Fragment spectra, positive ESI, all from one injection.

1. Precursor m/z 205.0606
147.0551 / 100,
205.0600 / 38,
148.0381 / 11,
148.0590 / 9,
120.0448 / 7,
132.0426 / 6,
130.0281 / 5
Ion C10H9N2O3+, likely [M+H]+ of C10H8N2O3; structure open. Confidence 0.97. Eluted at 129 s.
Candidates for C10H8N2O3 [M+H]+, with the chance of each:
  O=C(O)Cn1cnc2ccccc2c1=O 49%
  something else 51%
Peak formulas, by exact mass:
  m/z 205.0600 C10H9N2O3+ precursor
  m/z 148.0381 C8H6NO2+ (C2H3NO lost)
  m/z 147.0551 C8H7N2O+ (C2H2O2 lost)
  m/z 120.0448 C7H6NO+ (C3H3NO2 lost)

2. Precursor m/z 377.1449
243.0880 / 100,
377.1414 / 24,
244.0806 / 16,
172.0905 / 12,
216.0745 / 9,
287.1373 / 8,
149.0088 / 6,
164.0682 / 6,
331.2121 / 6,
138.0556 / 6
Riboflavin, Cc1cc2nc3c(=O)[nH]c(=O)nc-3n(CC(O)C(O)C(O)CO)c2cc1C or a close isomer (C17H20N4O6, [M+H]+). Confidence 0.97. Eluted at 166 s.
Candidates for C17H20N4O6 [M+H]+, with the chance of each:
  Riboflavin, Cc1cc2nc3c(=O)[nH]c(=O)nc-3n(CC(O)C(O)C(O)CO)c2cc1C 48%
  Cc1cc2nc(-c3nnco3)c(=O)n(CC(O)C(O)C(O)CO)c2cc1C 13%
  Cc1cc2nc3[nH]c(=O)n(CC(O)C(O)C(O)CO)c(=O)c3nc2cc1C 8%
  Cc1cccc2c1nc1c(=O)n(C)c(=O)nc-1n2CC(O)C(O)C(O)CO 6%
  Cc1cc2nc3c(=O)[nH]c(=O)[nH]c3nc2cc1CCC(O)C(O)C(O)CO 6%
  something else 19%
Peak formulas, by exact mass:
  m/z 377.1414 C17H21N4O6+ precursor
  m/z 244.0806 C10H14NO6+ (C7H7N3 lost)
  m/z 138.0556 C7H8NO2+

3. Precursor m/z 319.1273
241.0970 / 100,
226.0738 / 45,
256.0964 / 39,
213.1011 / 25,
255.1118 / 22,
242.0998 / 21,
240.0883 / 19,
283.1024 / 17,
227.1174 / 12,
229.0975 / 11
Ion C16H19N2O5+, likely [M+H]+ of C16H18N2O5; structure open. Confidence 0.93. Eluted at 198 s.
Candidates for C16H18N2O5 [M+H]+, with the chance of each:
  C=CC1=C(C)C(O)(C=C2NC(=O)C(CCC(=O)O)=C2C)NC1=O 10%
  C=CC1=C(C)C(=O)NC1(O)C=C1NC(=O)C(CCC(=O)O)=C1C 8%
  C=CC1=C(C)C(=O)NC1=CC1(O)NC(=O)C(CCC(=O)O)=C1C 5%
  something else 77%
Peak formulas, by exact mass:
  m/z 256.0964 C15H14NO3+ (CH5NO2 lost)
  m/z 255.1118 C15H15N2O2+ (CH2O2 + H2O lost)
  m/z 241.0970 C14H13N2O2+ (C2H6O3 lost)
  m/z 229.0975 C13H13N2O2+ (C3H6O3 lost)
  m/z 227.1174 C14H15N2O+ (C2H4O4 lost)
  m/z 213.1011 C13H13N2O+ (C3H6O4 lost)

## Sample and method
Source given for the study: animalia
Mass spectrometer: maXis
Preparation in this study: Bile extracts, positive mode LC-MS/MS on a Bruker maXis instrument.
Method: positive mode LC-MS/MS, maXis
Material: bile
Project: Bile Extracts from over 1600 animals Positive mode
